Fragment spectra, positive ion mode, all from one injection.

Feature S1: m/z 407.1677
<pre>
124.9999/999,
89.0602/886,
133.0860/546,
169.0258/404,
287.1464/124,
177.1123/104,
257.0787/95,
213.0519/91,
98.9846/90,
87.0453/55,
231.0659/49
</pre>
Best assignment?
C14H32O11P+; most likely C14H31O11P as [M+H]+. No structure assigned. RT 68 s.
Candidates for C14H31O11P [M+H]+, with the chance of each: O=P(O)(O)OCCOCCOCCOCCOCCOCCOCCO (in silico), p=0.20; none of these, p=0.80
Peak formulas, by exact mass: 257.0787 C8H18O7P+; 231.0659 C6H16O7P+; 213.0519 C6H14O6P+; 169.0258 C4H10O5P+; 124.9999 C2H6O4P+; 98.9846 H4O4P+; 89.0602 C4H9O2+; 87.0453 C4H7O2+

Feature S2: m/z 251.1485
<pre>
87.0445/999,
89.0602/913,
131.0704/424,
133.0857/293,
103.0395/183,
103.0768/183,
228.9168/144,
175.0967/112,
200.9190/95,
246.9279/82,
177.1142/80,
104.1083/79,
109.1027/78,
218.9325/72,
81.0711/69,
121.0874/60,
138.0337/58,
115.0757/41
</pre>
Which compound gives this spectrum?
C11H23O6+; most likely C11H22O6 as [M+H]+. No structure assigned. RT 97 s.
Candidates for C11H22O6 [M+H]+, with the chance of each: methyl 3-[2-[2-(2-methoxyethoxy)ethoxy]ethoxy]propanoate, COCCOCCOCCOCCC(=O)OC, p=0.21; none of these, p=0.79
Peak formulas, by exact mass: 175.0967 C8H15O4+ (loss of C3H8O2); 131.0704 C6H11O3+; 121.0874 C5H13O3+; 115.0757 C6H11O2+; 109.1027 C8H13+; 103.0768 C5H11O2+; 103.0395 C4H7O3+; 89.0602 C4H9O2+; 87.0445 C4H7O2+; 81.0711 C6H9+

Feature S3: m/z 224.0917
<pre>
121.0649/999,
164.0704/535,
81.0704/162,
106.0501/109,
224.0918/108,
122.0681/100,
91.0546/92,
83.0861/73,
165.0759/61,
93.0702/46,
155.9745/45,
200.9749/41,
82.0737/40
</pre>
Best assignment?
The ion is C11H14NO4+. RT 99 s.
Peak formulas, by exact mass: 224.0918 C11H14NO4+ (precursor); 164.0704 C9H10NO2+ (loss of C2H4O2); 121.0649 C8H9O+; 106.0501 C3H8NO3+; 93.0702 C7H9+; 91.0546 C7H7+; 83.0861 C6H11+; 81.0704 C6H9+

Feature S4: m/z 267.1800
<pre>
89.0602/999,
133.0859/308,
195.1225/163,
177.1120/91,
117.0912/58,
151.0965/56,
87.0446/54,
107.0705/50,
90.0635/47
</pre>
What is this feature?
C12H27O6+; most likely C12H26O6 as [M+H]+. No structure assigned. RT 123 s.
Peak formulas, by exact mass: 195.1225 C8H19O5+ (loss of C4H8O); 151.0965 C6H15O4+; 117.0912 C6H13O2+; 107.0705 C4H11O3+; 89.0602 C4H9O2+; 87.0446 C4H7O2+

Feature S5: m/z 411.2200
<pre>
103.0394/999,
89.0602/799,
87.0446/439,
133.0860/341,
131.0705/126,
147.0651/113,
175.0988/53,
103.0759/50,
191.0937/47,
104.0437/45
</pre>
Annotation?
C18H35O10+; most likely C18H34O10 as [M+H]+. No structure assigned. RT 126 s.
Candidates for C18H34O10 [M+H]+, with the chance of each: O=C1COCCOCCOCCOCCOCCOCCOCCOCCO1 (in silico), p=0.15; none of these, p=0.85
Peak formulas, by exact mass: 191.0937 C8H15O5+; 175.0988 C8H15O4+; 147.0651 C6H11O4+; 131.0705 C6H11O3+; 103.0759 C5H11O2+; 103.0394 C4H7O3+; 89.0602 C4H9O2+; 87.0446 C4H7O2+

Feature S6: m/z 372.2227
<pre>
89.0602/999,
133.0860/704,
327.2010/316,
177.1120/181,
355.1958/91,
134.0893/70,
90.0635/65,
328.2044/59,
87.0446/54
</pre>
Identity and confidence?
C15H34NO9+; most likely C15H30O9 as [M+NH4]+. No structure assigned. Class: Carboxylic acids and derivatives. RT 126 s.
Candidates for C15H30O9 [M+NH4]+, with the chance of each: O=C(O)CCOCCOCCOCCOCCOCCOCCO, p=0.43; COC(=O)COCCOCCOCCOCCOCCOCCO, p=0.09; none of these, p=0.48
Peak formulas, by exact mass: 355.1958 C15H31O9+ (loss of NH3); 327.2010 C14H31O8+ (loss of CH3NO); 89.0602 C4H9O2+; 87.0446 C4H7O2+

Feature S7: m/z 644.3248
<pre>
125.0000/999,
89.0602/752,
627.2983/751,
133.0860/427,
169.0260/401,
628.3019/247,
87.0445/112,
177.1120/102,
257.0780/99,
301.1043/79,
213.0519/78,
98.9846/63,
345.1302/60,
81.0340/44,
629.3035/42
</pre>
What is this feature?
C24H55NO16P+; most likely C24H51O16P as [M+NH4]+. No structure assigned. RT 128 s.
Candidates for C24H51O16P [M+NH4]+, with the chance of each: O=P(O)(O)OCCOCCOCCOCCOCCOCCOCCOCCOCCOCCOCCOCCO (in silico), p=0.06; O=P(O)(OCCOCCOCCOCCOCCOCCO)OCCOCCOCCOCCOCCOCCO (in silico), p=0.04; none of these, p=0.90
Peak formulas, by exact mass: 627.2983 C24H52O16P+ (loss of NH3); 257.0780 C8H18O7P+; 213.0519 C6H14O6P+; 169.0260 C4H10O5P+; 125.0000 C2H6O4P+; 98.9846 H4O4P+; 89.0602 C4H9O2+; 87.0445 C4H7O2+; 81.0340 C5H5O+

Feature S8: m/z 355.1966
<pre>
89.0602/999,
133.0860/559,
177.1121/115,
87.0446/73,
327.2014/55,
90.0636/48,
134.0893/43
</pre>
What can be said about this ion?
The ion is C15H31O9+. Another ion of the same compound would help confirm this. RT 128 s.
Peak formulas, by exact mass: 327.2014 C14H31O8+ (loss of CO); 89.0602 C4H9O2+; 87.0446 C4H7O2+

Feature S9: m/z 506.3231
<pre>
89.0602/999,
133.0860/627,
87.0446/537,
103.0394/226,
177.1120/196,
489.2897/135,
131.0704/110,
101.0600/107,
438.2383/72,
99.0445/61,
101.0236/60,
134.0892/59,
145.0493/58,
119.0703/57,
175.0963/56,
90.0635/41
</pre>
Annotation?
C21H48NO12+; most likely C21H44O12 as [M+NH4]+. No structure assigned. RT 129 s.
Peak formulas, by exact mass: 489.2897 C21H45O12+ (loss of NH3); 175.0963 C8H15O4+; 145.0493 C6H9O4+; 131.0704 C6H11O3+; 119.0703 C5H11O3+; 103.0394 C4H7O3+; 101.0600 C5H9O2+; 101.0236 C4H5O3+; 99.0445 C5H7O2+; 89.0602 C4H9O2+; 87.0446 C4H7O2+

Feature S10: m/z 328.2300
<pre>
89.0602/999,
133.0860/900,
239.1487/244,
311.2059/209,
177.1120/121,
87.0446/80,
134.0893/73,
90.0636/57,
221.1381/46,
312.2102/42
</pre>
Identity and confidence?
C14H34NO7+; most likely C14H30O7 as [M+NH4]+. No structure assigned. RT 132 s.
Candidates for C14H30O7 [M+NH4]+, with the chance of each: CCOCCOCCOCCOCCOCCOCCO, p=0.48; CCC(O)COCCOCCOCCOCCOCCO, p=0.03; none of these, p=0.49
Peak formulas, by exact mass: 311.2059 C14H31O7+ (loss of NH3); 239.1487 C10H23O6+ (loss of C4H11NO); 89.0602 C4H9O2+; 87.0446 C4H7O2+

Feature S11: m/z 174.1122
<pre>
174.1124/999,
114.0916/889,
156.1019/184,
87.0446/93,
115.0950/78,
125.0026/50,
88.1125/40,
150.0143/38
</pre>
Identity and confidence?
C8H16NO3+; most likely C8H15NO3 as [M+H]+. No structure assigned. RT 140 s.
Candidates for C8H15NO3 [M+H]+, with the chance of each: 3-(3-methylbutylamino)-3-oxopropanoic acid, CC(C)CCNC(=O)CC(=O)O, p=0.11; 3-oxo-3-(pentylamino)propanoic acid, CCCCCNC(=O)CC(=O)O, p=0.05; none of these, p=0.84
Peak formulas, by exact mass: 174.1124 C8H16NO3+ (precursor); 156.1019 C8H14NO2+ (loss of H2O); 114.0916 C6H12NO+ (loss of C2H4O2); 88.1125 C5H14N+ (loss of C3H2O3); 87.0446 C4H7O2+ (loss of C4H9NO)

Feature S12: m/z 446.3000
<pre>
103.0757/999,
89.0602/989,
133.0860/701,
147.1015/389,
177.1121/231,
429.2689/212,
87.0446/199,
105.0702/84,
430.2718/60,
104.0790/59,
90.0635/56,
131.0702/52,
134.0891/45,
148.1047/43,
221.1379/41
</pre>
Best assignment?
C19H44NO10+; most likely C19H40O10 as [M+NH4]+. No structure assigned. Class: Organooxygen compounds. RT 144 s.
Candidates for C19H40O10 [M+NH4]+, with the chance of each: nonaethylene glycol monomethyl ether, COCCOCCOCCOCCOCCOCCOCCOCCOCCO, p=0.50; none of these, p=0.50
Peak formulas, by exact mass: 429.2689 C19H41O10+ (loss of NH3); 221.1379 C10H21O5+; 147.1015 C7H15O3+; 131.0702 C6H11O3+; 105.0702 C8H9+; 103.0757 C5H11O2+; 89.0602 C4H9O2+; 87.0446 C4H7O2+

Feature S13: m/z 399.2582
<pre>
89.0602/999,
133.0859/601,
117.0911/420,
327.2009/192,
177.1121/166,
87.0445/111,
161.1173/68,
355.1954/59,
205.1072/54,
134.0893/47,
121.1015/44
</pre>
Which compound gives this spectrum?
C18H39O9+; most likely C18H38O9 as [M+H]+. No structure assigned. RT 151 s.
Peak formulas, by exact mass: 355.1954 C15H31O9+ (loss of C3H8); 327.2009 C14H31O8+ (loss of C4H8O); 205.1072 C9H17O5+; 161.1173 C8H17O3+; 121.1015 C9H13+; 117.0911 C6H13O2+; 89.0602 C4H9O2+; 87.0445 C4H7O2+

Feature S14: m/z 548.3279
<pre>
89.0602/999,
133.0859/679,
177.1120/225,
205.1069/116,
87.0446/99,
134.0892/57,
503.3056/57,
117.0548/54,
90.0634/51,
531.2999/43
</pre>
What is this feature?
C23H50NO13+; most likely C23H46O13 as [M+NH4]+. No structure assigned. RT 154 s.
Candidates for C23H46O13 [M+NH4]+, with the chance of each: O=C(O)CCOCCOCCOCCOCCOCCOCCOCCOCCOCCOCCO, p=0.20; COC(=O)COCCOCCOCCOCCOCCOCCOCCOCCOCCOCCO, p=0.12; O=COCCOCCOCCOCCOCCOCCOCCOCCOCCOCCOCCO (in silico), p=0.11; none of these, p=0.57
Peak formulas, by exact mass: 531.2999 C23H47O13+ (loss of NH3); 503.3056 C22H47O12+ (loss of CH3NO); 205.1069 C9H17O5+; 117.0548 C5H9O3+; 89.0602 C4H9O2+; 87.0446 C4H7O2+

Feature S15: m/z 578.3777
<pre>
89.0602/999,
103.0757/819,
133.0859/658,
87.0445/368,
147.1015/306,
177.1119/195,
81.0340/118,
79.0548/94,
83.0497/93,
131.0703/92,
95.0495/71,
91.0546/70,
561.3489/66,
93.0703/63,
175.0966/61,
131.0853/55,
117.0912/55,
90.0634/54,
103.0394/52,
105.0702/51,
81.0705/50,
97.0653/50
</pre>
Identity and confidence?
C25H56NO13+; most likely C25H52O13 as [M+NH4]+. No structure assigned. Class: Organooxygen compounds. RT 158 s.
Candidates for C25H52O13 [M+NH4]+, with the chance of each: COCCOCCOCCOCCOCCOCCOCCOCCOCCOCCOCCOCCO, p=0.30; OCCOCCOCCOCCOCCOCCCOCCOCCOCCOCCOCCOCCO (in silico), p=0.03; none of these, p=0.67
Peak formulas, by exact mass: 561.3489 C25H53O13+ (loss of NH3); 175.0966 C8H15O4+; 147.1015 C7H15O3+; 131.0853 C10H11+; 131.0703 C6H11O3+; 117.0912 C6H13O2+; 105.0702 C8H9+; 103.0757 C5H11O2+; 103.0394 C4H7O3+; 97.0653 C6H9O+; 95.0495 C6H7O+; 93.0703 C7H9+; 91.0546 C7H7+; 89.0602 C4H9O2+; 87.0445 C4H7O2+; 83.0497 C5H7O+; 81.0705 C6H9+; 81.0340 C5H5O+; 79.0548 C6H7+

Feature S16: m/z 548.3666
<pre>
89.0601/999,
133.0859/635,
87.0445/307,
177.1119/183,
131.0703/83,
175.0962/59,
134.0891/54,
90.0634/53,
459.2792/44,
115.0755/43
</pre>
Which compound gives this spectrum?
C24H54NO12+; most likely C24H50O12 as [M+NH4]+. No structure assigned. RT 161 s.
Candidates for C24H50O12 [M+NH4]+, with the chance of each: CCOCCOCCOCCOCCOCCOCCOCCOCCOCCOCCOCCO (in silico), p=0.13; none of these, p=0.87
Peak formulas, by exact mass: 459.2792 C20H43O11+ (loss of C4H11NO); 175.0962 C8H15O4+; 131.0703 C6H11O3+; 115.0755 C6H11O2+; 89.0601 C4H9O2+; 87.0445 C4H7O2+

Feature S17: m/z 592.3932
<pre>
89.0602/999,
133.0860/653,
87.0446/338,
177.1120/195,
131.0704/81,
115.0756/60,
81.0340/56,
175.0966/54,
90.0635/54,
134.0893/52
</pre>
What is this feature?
Level 3: related to the [M+NH4]+ ion of dodecaethylene glycol, OCCOCCOCCOCCOCCOCCOCCOCCOCCOCCOCCOCCO, with +C2H4 (+28.0313 Da). That gives C26H54O13 ([M+NH4]+). The link is tentative. RT 166 s.
Peak formulas, by exact mass: 175.0966 C8H15O4+; 131.0704 C6H11O3+; 115.0756 C6H11O2+; 89.0602 C4H9O2+; 87.0446 C4H7O2+

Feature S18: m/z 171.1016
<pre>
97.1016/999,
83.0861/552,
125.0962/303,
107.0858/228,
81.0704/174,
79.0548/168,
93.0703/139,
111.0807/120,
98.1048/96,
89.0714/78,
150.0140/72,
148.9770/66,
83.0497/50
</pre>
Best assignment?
The ion is C9H15O3+. RT 166 s.
Peak formulas, by exact mass: 125.0962 C8H13O+ (loss of CH2O2); 111.0807 C7H11O+ (loss of C2H4O2); 107.0858 C8H11+ (loss of CH2O2 + H2O); 97.1016 C7H13+ (loss of C2H2O3); 93.0703 C7H9+ (loss of C2H6O3); 83.0861 C6H11+ (loss of C3H4O3); 83.0497 C5H7O+ (loss of C4H8O2); 81.0704 C6H9+ (loss of C3H6O3); 79.0548 C6H7+ (loss of C3H8O3)

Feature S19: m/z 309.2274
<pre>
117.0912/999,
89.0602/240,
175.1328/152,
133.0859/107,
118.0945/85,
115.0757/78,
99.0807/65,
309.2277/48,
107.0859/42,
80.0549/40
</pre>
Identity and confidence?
C15H33O6+; most likely C15H32O6 as [M+H]+. No structure assigned. RT 171 s.
Candidates for C15H32O6 [M+H]+, with the chance of each: OCCCOCCCOCCCOCCCOCCCO, p=0.09; PPG (5), CC(O)COC(C)COC(C)COC(C)COC(C)CO, p=0.04; none of these, p=0.87
Peak formulas, by exact mass: 309.2277 C15H33O6+ (precursor); 175.1328 C9H19O3+; 117.0912 C6H13O2+; 115.0757 C6H11O2+; 107.0859 C8H11+; 99.0807 C6H11O+; 89.0602 C4H9O2+

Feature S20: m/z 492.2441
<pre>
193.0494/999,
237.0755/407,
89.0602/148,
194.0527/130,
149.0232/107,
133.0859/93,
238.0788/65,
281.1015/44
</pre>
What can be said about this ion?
C22H38NO11+; most likely C22H34O11 as [M+NH4]+. No structure assigned. RT 179 s.
Peak formulas, by exact mass: 237.0755 C12H13O5+; 193.0494 C10H9O4+; 149.0232 C8H5O3+; 89.0602 C4H9O2+

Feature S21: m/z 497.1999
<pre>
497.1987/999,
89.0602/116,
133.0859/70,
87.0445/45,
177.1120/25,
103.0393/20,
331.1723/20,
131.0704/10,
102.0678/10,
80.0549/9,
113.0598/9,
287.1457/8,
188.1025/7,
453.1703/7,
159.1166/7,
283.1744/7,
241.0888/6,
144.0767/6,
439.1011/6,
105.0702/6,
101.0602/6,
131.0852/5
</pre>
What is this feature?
C22H34NaO11+; most likely C22H34O11 as [M+Na]+. No structure assigned. Class: Benzene and substituted derivatives. Another ion of the same compound would help confirm this. RT 180 s.
Peak formulas, by exact mass: 497.1987 C22H34NaO11+ (precursor); 453.1703 C20H30NaO10+ (loss of C2H4O); 287.1457 C12H24NaO6+; 283.1744 C12H27O7+; 241.0888 C15H13O3+; 159.1166 C12H15+; 131.0704 C6H11O3+; 113.0598 C6H9O2+; 105.0702 C8H9+; 103.0393 C4H7O3+; 101.0602 C5H9O2+; 89.0602 C4H9O2+; 87.0445 C4H7O2+

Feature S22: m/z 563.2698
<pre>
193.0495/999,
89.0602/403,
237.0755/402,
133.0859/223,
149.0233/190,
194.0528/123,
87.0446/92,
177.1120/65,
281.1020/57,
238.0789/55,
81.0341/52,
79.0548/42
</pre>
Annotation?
The ion is C26H43O13+. Class: Benzene and substituted derivatives. RT 187 s.
Peak formulas, by exact mass: 281.1020 C14H17O6+; 237.0755 C12H13O5+; 193.0495 C10H9O4+; 149.0233 C8H5O3+; 89.0602 C4H9O2+; 87.0446 C4H7O2+; 81.0341 C5H5O+; 79.0548 C6H7+

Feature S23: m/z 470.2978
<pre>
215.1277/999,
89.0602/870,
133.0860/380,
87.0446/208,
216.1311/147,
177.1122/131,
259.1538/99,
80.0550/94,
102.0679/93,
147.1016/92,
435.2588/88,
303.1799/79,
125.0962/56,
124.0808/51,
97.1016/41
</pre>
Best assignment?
C21H44NO10+; most likely C21H40O10 as [M+NH4]+. No structure assigned. RT 200 s.
Candidates for C21H40O10 [M+NH4]+, with the chance of each: O=C(O)CCCCCCCC(=O)OCCOCCOCCOCCOCCOCCO (in silico), p=0.19; none of these, p=0.81
Peak formulas, by exact mass: 435.2588 C21H39O9+ (loss of H2O + NH3); 215.1277 C11H19O4+; 147.1016 C7H15O3+; 125.0962 C8H13O+; 97.1016 C7H13+; 89.0602 C4H9O2+; 87.0446 C4H7O2+

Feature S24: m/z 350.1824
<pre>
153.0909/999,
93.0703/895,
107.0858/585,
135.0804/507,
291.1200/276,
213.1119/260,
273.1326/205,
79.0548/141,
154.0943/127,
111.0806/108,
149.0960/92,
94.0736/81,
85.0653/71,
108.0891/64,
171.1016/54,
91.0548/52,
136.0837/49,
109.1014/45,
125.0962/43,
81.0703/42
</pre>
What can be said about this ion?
C15H28NO8+; most likely C15H24O8 as [M+NH4]+. No structure assigned. RT 209 s.
Peak formulas, by exact mass: 273.1326 C13H21O6+ (loss of C2H7NO2); 213.1119 C11H17O4+; 171.1016 C9H15O3+; 153.0909 C9H13O2+; 149.0960 C10H13O+; 135.0804 C9H11O+; 125.0962 C8H13O+; 111.0806 C7H11O+; 109.1014 C8H13+; 107.0858 C8H11+; 93.0703 C7H9+; 91.0548 C7H7+; 85.0653 C5H9O+; 81.0703 C6H9+; 79.0548 C6H7+

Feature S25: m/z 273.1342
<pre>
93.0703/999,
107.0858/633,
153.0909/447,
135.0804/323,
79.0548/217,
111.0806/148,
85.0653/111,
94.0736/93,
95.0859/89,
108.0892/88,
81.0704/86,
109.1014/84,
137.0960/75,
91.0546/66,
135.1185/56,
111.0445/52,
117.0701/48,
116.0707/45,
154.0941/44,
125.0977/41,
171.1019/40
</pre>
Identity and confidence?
C13H21O6+; most likely C13H20O6 as [M+H]+. No structure assigned. RT 210 s.
Peak formulas, by exact mass: 171.1019 C9H15O3+; 153.0909 C9H13O2+; 137.0960 C9H13O+; 135.1185 C10H15+; 135.0804 C9H11O+; 125.0977 C8H13O+; 117.0701 C9H9+; 111.0806 C7H11O+; 111.0445 C6H7O2+; 109.1014 C8H13+; 107.0858 C8H11+; 95.0859 C7H11+; 93.0703 C7H9+; 91.0546 C7H7+; 85.0653 C5H9O+; 81.0704 C6H9+; 79.0548 C6H7+

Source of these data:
Organism: Homo sapiens
Instrument: Q Exactive
Preparation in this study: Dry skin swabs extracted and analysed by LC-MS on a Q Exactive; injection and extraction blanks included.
This injection: time: 6 days since placement; clinical group: post rupture; material: skin swab, left hip (dry swab)
Data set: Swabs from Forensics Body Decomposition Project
